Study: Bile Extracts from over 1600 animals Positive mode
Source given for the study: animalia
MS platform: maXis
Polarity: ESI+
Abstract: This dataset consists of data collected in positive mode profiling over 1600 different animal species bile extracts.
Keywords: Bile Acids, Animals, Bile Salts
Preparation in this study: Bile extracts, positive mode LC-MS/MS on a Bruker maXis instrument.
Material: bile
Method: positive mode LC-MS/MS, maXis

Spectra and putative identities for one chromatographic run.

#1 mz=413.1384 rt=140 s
  [136.0619, 999]
  [162.0416, 705] [C6H4N5O+]
  [281.0946, 173] [C9H17N2O8+]
  [137.0650, 90]
  [163.0377, 55]
Result: C15H20N6O8, seen as [M+H]+. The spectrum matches N6-Threonylcarbamoyladenosine, CC(O)C(NC(=O)Nc1ncnc2c1ncn2C1OC(CO)C(O)C1O)C(=O)O (MSI level 2).

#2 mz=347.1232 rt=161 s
  [241.0956, 999] [C14H13N2O2+]
  [226.0863, 795] [C14H12NO2+]
  [301.1183, 697] [C16H17N2O4+]
  [287.1047, 637] [C15H15N2O4+]
  [256.1017, 528]
  [208.0633, 436]
  [283.1082, 419] [C16H15N2O3+]
  [227.0777, 349]
  [347.1218, 348] [precursor]
  [198.0871, 345]
  [212.1080, 325] [C14H14NO+]
  [240.0998, 322] [C15H14NO2+]
  [242.0851, 316]
  [284.0848, 315]
  [259.1091, 312] [C14H15N2O3+]
  [214.0827, 291]
  [166.0503, 284] [C8H8NO3+]
  [319.1294, 268] [C16H19N2O5+]
  [182.0806, 264] [C9H12NO3+]
  [138.0511, 248]
  [260.1105, 233]
  [265.0976, 222] [C16H13N2O2+]
Result: Tentative composition C17H19N2O6+. Estimated probability 0.78.

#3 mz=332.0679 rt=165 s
  [191.0329, 999] [C10H7O4+]
  [223.0607, 437]
  [140.9994, 313] [C6H5O2S+]
  [315.0704, 268]
  [300.0439, 236] [C14H10N3O3S+]
  [283.0357, 217]
  [160.0500, 199] [C8H6N3O+]
  [149.0609, 191]
  [191.0706, 166] [C11H11O3+]
  [205.9994, 127]
  [284.0466, 90] [C14H10N3O2S+]
  [207.0115, 77] [C10H7O3S+]
  [273.0896, 74]
  [120.0858, 67]
  [159.0179, 67]
  [175.0365, 67]
  [282.0279, 64]
  [171.0862, 61]
  [192.0375, 59]
  [215.0841, 57]
  [252.0735, 54] [C14H10N3O2+]
  [316.0407, 50] [C14H10N3O4S+]
Result: Likely formula C15H13N3O4S ([M+H]+, ion C15H14N3O4S+). Estimated probability 0.91.
Possible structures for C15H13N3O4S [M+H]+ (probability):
- COC(=O)Nc1nc2ccc(S(=O)c3ccc(O)cc3)cc2[nH]1: 0.15
- none of these: 0.85

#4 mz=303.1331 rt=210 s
  [257.1281, 999] [C15H17N2O2+]
  [229.1331, 737] [C14H17N2O+]
  [258.1133, 422] [C15H16NO3+]
  [164.0707, 167] [C9H10NO2+]
  [230.1215, 121]
  [228.0932, 97]
  [242.1035, 95]
  [173.0744, 86]
  [212.1078, 82] [C14H14NO+]
  [214.1200, 81] [C14H16NO+]
  [216.1066, 69]
  [240.1037, 68] [C15H14NO2+]
  [201.1387, 65] [C13H17N2+]
  [285.1231, 65] [C16H17N2O3+]
  [243.1135, 63] [C14H15N2O2+]
  [215.1123, 60]
  [259.1217, 56]
  [138.0934, 52]
  [189.1002, 47] [C11H13N2O+]
  [215.0804, 46] [C12H11N2O2+]
  [136.0756, 46] [C8H10NO+]
  [227.1137, 46]
Result: The ion is C16H19N2O4+. Estimated probability 0.98.

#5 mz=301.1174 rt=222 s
  [241.0963, 999] [C14H13N2O2+]
  [226.0735, 742]
  [240.0914, 474]
  [255.1124, 457] [C15H15N2O2+]
  [213.1021, 447] [C13H13N2O+]
  [227.1202, 368]
  [242.1016, 235]
  [229.0991, 228] [C13H13N2O2+]
  [227.0809, 228] [C13H11N2O2+]
  [285.0105, 219]
  [257.1304, 204] [C15H17N2O2+]
  [212.0929, 196] [C10H14NO4+]
  [126.0214, 166]
  [198.0758, 151] [C9H12NO4+]
  [210.0923, 146] [C14H12NO+]
  [185.1092, 140]
  [214.1101, 132]
  [239.0842, 131]
  [199.1225, 130] [C13H15N2+]
  [184.1158, 129]
  [211.0884, 129] [C13H11N2O+]
  [228.1174, 123]
Result: Likely formula C16H16N2O4 ([M+H]+, ion C16H17N2O4+). Estimated probability 0.75.

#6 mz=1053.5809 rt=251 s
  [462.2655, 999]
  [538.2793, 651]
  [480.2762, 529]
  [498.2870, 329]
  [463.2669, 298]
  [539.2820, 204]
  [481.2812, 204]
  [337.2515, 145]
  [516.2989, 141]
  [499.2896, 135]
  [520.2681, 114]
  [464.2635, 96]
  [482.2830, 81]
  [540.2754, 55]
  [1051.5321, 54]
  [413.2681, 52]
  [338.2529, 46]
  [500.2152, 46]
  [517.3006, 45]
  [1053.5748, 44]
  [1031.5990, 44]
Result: The ion is C52H90N2NaO14S2+. Estimated probability 1.00.
Possible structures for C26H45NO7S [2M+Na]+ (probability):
- Taurocholic acid, CC(CCC(=O)NCCS(=O)(=O)O)C1CCC2C3C(O)CC4CC(O)CCC4(C)C3CC(O)C12C: 0.30
- taurohyocholic acid, CC(CCC(=O)NCCS(=O)(=O)O)C1CCC2C3C(O)C(O)C4CC(O)CCC4(C)C3CCC12C: 0.05
- none of these: 0.65

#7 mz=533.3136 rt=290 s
  [399.3235, 999] [C24H47O2S+]
  [381.3131, 665] [C24H45OS+]
  [400.3274, 314]
  [382.3177, 228]
  [479.2829, 139] [C27H43O5S+]
  [417.3347, 121] [C24H49O3S+]
  [213.1635, 115] [C16H21+]
  [363.3041, 115] [C24H43S+]
  [253.1935, 110] [C19H25+]
  [255.2096, 94] [C19H27+]
  [227.1792, 82] [C17H23+]
  [461.2715, 77] [C27H41O4S+]
  [145.1005, 76] [C11H13+]
  [159.1165, 68] [C12H15+]
  [199.1479, 61] [C15H19+]
  [147.1169, 58] [C11H15+]
  [215.1789, 56] [C16H23+]
  [241.1942, 53] [C18H25+]
  [480.2847, 48]
  [109.1005, 46] [C8H13+]
  [201.1632, 46] [C15H21+]
  [161.1321, 43] [C12H17+]
Result: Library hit: CC(CCCC(C)(O)COS(=O)(=O)O)C1CCC2C3C(O)CC4CC(O)CCC4(C)C3CC(O)C12C; C27H48O8S; [M+H]+.

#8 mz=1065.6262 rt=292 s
  [497.2911, 999]
  [479.2813, 933]
  [399.3243, 778]
  [417.3346, 464]
  [498.2960, 322]
  [480.2833, 292]
  [400.3264, 216]
  [381.3125, 212] [C27H41O+]
  [515.3015, 144]
  [418.3375, 129]
  [533.3120, 109]
  [499.2919, 84]
  [461.2715, 73]
  [516.3082, 68]
  [481.2830, 67]
  [363.3028, 59]
  [382.3180, 41]
Result: The ion is C54H97O16S2+. Estimated probability 1.00.
Possible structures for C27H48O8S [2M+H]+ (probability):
- 5b-Cyprinol sulfate, CC(CCCC(CO)COS(=O)(=O)O)C1CCC2C3C(O)CC4CC(O)CCC4(C)C3CC(O)C12C: 0.24
- CC(CCCC(CO)COS(=O)(=O)O)C1CCC2C3C(O)CC4CC(O)CCC4(C)C3C(O)CC12C: 0.07
- CC(CCCC(C)(O)COS(=O)(=O)O)C1CCC2C3C(O)CC4CC(O)CCC4(C)C3CC(O)C12C: 0.03
- none of these: 0.66

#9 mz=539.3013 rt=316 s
  [441.3315, 999] [C27H46NaO3+]
  [442.3348, 338]
  [459.3438, 154] [C27H48NaO4+]
  [184.0729, 118]
  [443.3365, 48]
  [460.3413, 46]
Result: Likely formula C27H48O7S ([M+Na]+, ion C27H48NaO7S+). Estimated probability 0.99.

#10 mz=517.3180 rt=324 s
  [463.2853, 999] [C27H43O4S+]
  [365.3170, 415]
  [383.3285, 370] [C24H47OS+]
  [464.2896, 339]
  [213.1632, 188] [C16H21+]
  [255.2105, 163]
  [227.1781, 135] [C17H23+]
  [384.3326, 122]
  [215.1790, 120] [C16H23+]
  [159.1177, 108] [C12H15+]
  [145.1015, 103] [C11H13+]
  [366.3221, 99]
  [241.1935, 96] [C18H25+]
  [465.2835, 91]
  [199.1462, 87] [C15H19+]
  [147.1164, 77] [C11H15+]
  [201.1640, 73] [C15H21+]
  [184.0726, 72]
  [173.1322, 69] [C13H17+]
  [161.1314, 68] [C12H17+]
  [369.2082, 61] [C20H33O4S+]
  [133.1020, 57] [C10H13+]
Result: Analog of 5beta-Cholestane-3alpha,7alpha,12alpha,26-tetrol (CC(CO)CCCC(C)C1CCC2C3C(O)CC4CC(O)CCC4(C)C3CC(O)C12C); mass difference +79.9568, +O3S. That gives C27H48O7S ([M+H]+). Treat the relationship as a lead only.

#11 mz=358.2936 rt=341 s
  [310.2710, 999] [C19H36NO2+]
  [322.2758, 465] [C20H36NO2+]
  [264.2694, 366] [C18H34N+]
  [340.2833, 322] [C20H38NO3+]
  [276.2641, 253]
  [294.2810, 186] [C19H36NO+]
  [114.0542, 176] [C5H8NO2+]
  [265.2705, 167]
  [163.0752, 166] [C10H11O2+]
  [311.2834, 151]
  [341.2847, 117]
  [266.2859, 108] [C18H36N+]
  [184.0676, 105]
  [109.1060, 104]
  [311.2584, 104] [C19H35O3+]
  [97.0633, 99] [C6H9O+]
  [105.0345, 92] [C7H5O+]
  [96.0846, 88]
  [107.0813, 82]
  [140.0701, 77] [C7H10NO2+]
  [95.0793, 75]
  [121.0978, 74]
Result: The ion is C20H40NO4+. Estimated probability 0.95.

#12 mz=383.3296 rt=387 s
  [255.2080, 999] [C19H27+]
  [254.2016, 581]
  [253.1950, 288] [C19H25+]
  [147.1179, 251] [C11H15+]
  [159.1155, 202] [C12H15+]
  [161.1331, 185] [C12H17+]
  [187.1491, 174] [C14H19+]
  [213.1631, 174] [C16H21+]
  [199.1463, 170] [C15H19+]
  [365.3121, 162]
  [256.2131, 157]
  [173.1329, 142] [C13H17+]
  [239.1779, 136] [C18H23+]
  [185.1311, 120] [C14H17+]
  [175.1462, 110] [C13H19+]
  [145.1024, 105] [C11H13+]
  [201.1622, 99] [C15H21+]
  [107.0844, 90] [C8H11+]
  [227.1790, 89] [C17H23+]
  [366.3227, 86]
  [121.1026, 85] [C9H13+]
  [135.1139, 84]
Result: The ion is C27H43O+. Estimated probability 1.00.

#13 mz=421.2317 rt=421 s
  [421.2282, 999] [precursor]
  [321.1397, 887] [C12H27NaO6P+]
  [221.0536, 687] [C6H15NaO5P+]
  [146.9814, 627] [C2H5NaO4P+]
  [203.0464, 204]
  [322.1480, 117]
  [241.1738, 80] [C12H26NaO3+]
  [104.1052, 74]
  [147.1138, 66]
  [419.2824, 62]
  [184.0697, 62]
  [155.0079, 59]
  [264.2662, 54]
  [222.0550, 48]
  [348.3033, 47]
  [320.9652, 44]
  [189.1588, 43]
  [258.1278, 42]
  [123.1119, 42]
  [120.9692, 41] [C2H2O4P+]
  [141.0905, 41] [C8H13O2+]
  [98.0605, 40]
Result: Likely formula C18H39O7P ([M+Na]+, ion C18H39NaO7P+). Estimated probability 0.96.
Possible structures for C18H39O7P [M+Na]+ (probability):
- Tri(butoxyethyl)phosphate, CCCCOCCOP(=O)(OCCOCCCC)OCCOCCCC: 0.17
- none of these: 0.83

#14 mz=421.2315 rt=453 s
  [421.2297, 999] [precursor]
  [321.1437, 814] [C12H27NaO6P+]
  [221.0554, 592]
  [146.9809, 468] [C2H5NaO4P+]
  [203.0423, 220] [C6H13NaO4P+]
  [322.1392, 107]
  [155.0097, 80]
  [164.9942, 57]
  [221.0068, 53]
  [351.2301, 52] [C17H36O5P+]
  [204.0463, 34]
Result: Likely formula C18H39O7P ([M+Na]+, ion C18H39NaO7P+). Estimated probability 0.96.
Possible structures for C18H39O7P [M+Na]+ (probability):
- Tri(butoxyethyl)phosphate, CCCCOCCOP(=O)(OCCOCCCC)OCCOCCCC: 0.17
- none of these: 0.83

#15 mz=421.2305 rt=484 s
  [321.1420, 999] [C12H27NaO6P+]
  [421.2293, 926] [precursor]
  [146.9810, 652] [C2H5NaO4P+]
  [221.0539, 552] [C6H15NaO5P+]
  [203.0443, 202]
  [322.1471, 100]
  [222.0594, 59]
  [141.0890, 51]
  [146.9518, 45]
  [164.9952, 40]
Result: Likely formula C18H39O7P ([M+Na]+, ion C18H39NaO7P+). Class: Organic phosphoric acids and derivatives. Estimated probability 0.97.
Possible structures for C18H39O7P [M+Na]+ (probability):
- Tri(butoxyethyl)phosphate, CCCCOCCOP(=O)(OCCOCCCC)OCCOCCCC: 0.17
- none of these: 0.83

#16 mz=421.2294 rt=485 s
  [321.1438, 999] [C12H27NaO6P+]
  [421.2283, 966] [precursor]
  [221.0533, 767]
  [146.9809, 694] [C2H5NaO4P+]
  [203.0439, 309]
  [322.1496, 181]
  [222.0596, 95]
  [141.0913, 56] [C8H13O2+]
  [184.0702, 54]
  [323.1515, 49]
  [164.9953, 45]
  [241.1743, 42] [C12H26NaO3+]
Result: Likely formula C18H39O7P ([M+Na]+, ion C18H39NaO7P+). Estimated probability 0.97.
Possible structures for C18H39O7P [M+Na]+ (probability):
- Tri(butoxyethyl)phosphate, CCCCOCCOP(=O)(OCCOCCCC)OCCOCCCC: 0.17
- none of these: 0.83

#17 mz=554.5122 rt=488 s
  [536.5013, 999] [C34H66NO3+]
  [506.4917, 866] [C33H64NO2+]
  [226.2530, 463] [C15H32N+]
  [518.4900, 461] [C34H64NO2+]
  [460.4850, 414] [C32H62N+]
  [537.5030, 337]
  [507.4934, 327]
  [490.4951, 300] [C33H64NO+]
  [472.4844, 203] [C33H62N+]
  [519.4952, 198]
  [461.4916, 168]
  [491.5014, 124]
  [264.2684, 102] [C18H34N+]
  [462.5008, 90] [C32H64N+]
  [227.2561, 88]
  [538.5091, 80]
  [473.4888, 68]
  [250.2546, 59] [C17H32N+]
  [270.2405, 57] [C16H32NO2+]
  [508.5008, 53]
  [252.2671, 52] [C17H34N+]
  [463.5079, 51]
Result: Likely formula C34H67NO4 ([M+H]+, ion C34H68NO4+). Estimated probability 0.99.

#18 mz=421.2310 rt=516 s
  [421.2317, 999] [precursor]
  [321.1414, 839] [C12H27NaO6P+]
  [146.9812, 740] [C2H5NaO4P+]
  [221.0538, 527] [C6H15NaO5P+]
  [203.0432, 204] [C6H13NaO4P+]
  [322.1447, 193]
  [141.0880, 69] [C6H14NaO2+]
  [222.0550, 34]
Result: Likely formula C18H39O7P ([M+Na]+, ion C18H39NaO7P+). Estimated probability 0.98.
Possible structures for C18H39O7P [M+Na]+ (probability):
- Tri(butoxyethyl)phosphate, CCCCOCCOP(=O)(OCCOCCCC)OCCOCCCC: 0.17
- none of these: 0.83

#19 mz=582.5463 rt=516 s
  [564.5321, 999] [C36H70NO3+]
  [534.5206, 904] [C35H68NO2+]
  [546.5198, 358] [C36H68NO2+]
  [535.5222, 320]
  [254.2832, 312] [C17H36N+]
  [518.5330, 276] [C35H68NO+]
  [565.5416, 273]
  [488.5159, 255] [C34H66N+]
  [500.5222, 133] [C35H66N+]
  [489.5190, 108]
  [264.2680, 103] [C18H34N+]
  [519.5283, 96]
  [547.5088, 94] [C36H67O3+]
  [266.2814, 88] [C18H36N+]
  [566.5338, 80]
  [490.5330, 80] [C34H68N+]
  [255.2818, 73]
  [501.5201, 72]
  [536.5444, 72] [C35H70NO2+]
  [489.4885, 68]
  [488.4625, 68] [C29H62NO4+]
  [251.2604, 61]
Result: Likely formula C36H71NO4 ([M+H]+, ion C36H72NO4+). Estimated probability 0.91.

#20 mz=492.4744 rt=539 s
  [236.2344, 999] [C16H30N+]
  [264.2663, 662] [C18H34N+]
  [237.2368, 230]
  [254.2462, 131] [C16H32NO+]
  [321.1427, 76]
  [224.2342, 74] [C15H30N+]
  [252.2381, 67]
  [265.2692, 53]
  [184.0796, 52]
  [270.3124, 52] [C18H40N+]
  [256.2654, 45] [C16H34NO+]
  [282.2784, 41] [C18H36NO+]
Result: Level 3: Cer 32:1;O2 | C32H63NO3 | [M+H-H2O]+.

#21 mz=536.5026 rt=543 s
  [262.2505, 999] [C18H32N+]
  [264.2667, 424] [C18H34N+]
  [236.2366, 225] [C16H30N+]
  [263.2545, 224]
  [280.2635, 147] [C18H34NO+]
  [250.2544, 117] [C17H32N+]
  [265.2700, 90]
  [252.2670, 76] [C17H34N+]
  [282.2757, 60] [C18H36NO+]
Result: ceramide; Cer 34:2;O2; C34H65NO3; [M+H]+.

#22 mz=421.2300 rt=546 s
  [321.1414, 999] [C12H27NaO6P+]
  [421.2275, 994] [precursor]
  [221.0542, 672]
  [146.9821, 642]
  [203.0417, 255] [C6H13NaO4P+]
  [322.1463, 169]
  [141.0849, 72]
  [222.0574, 50]
Result: The ion is C18H39NaO7P+. Estimated probability 1.00.

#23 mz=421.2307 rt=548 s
  [421.2294, 999]
  [321.1411, 956] [C12H27NaO6P+]
  [146.9814, 669] [C2H5NaO4P+]
  [221.0533, 575]
  [203.0442, 191]
  [322.1429, 86]
  [141.0884, 64] [C6H14NaO2+]
Result: The ion is C18H39NaO7P+. Estimated probability 1.00.

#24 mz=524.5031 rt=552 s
  [250.2525, 999] [C17H32N+]
  [251.2555, 206]
  [238.2499, 178] [C16H32N+]
  [264.2611, 168]
  [268.2641, 138] [C17H34NO+]
  [236.2350, 61] [C16H30N+]
  [524.5076, 45] [precursor]
  [250.1956, 41]
  [239.2524, 41]
Result: Likely formula C33H65NO3 ([M+H]+, ion C33H66NO3+). Estimated probability 0.97.

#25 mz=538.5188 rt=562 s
  [264.2672, 999] [C18H34N+]
  [265.2696, 206]
  [282.2784, 148] [C18H36NO+]
  [252.2677, 124] [C17H34N+]
Result: ceramide; Cer 18:1;O2/16:0; C34H67NO3; [M+H]+. Double-bond positions are not determined.
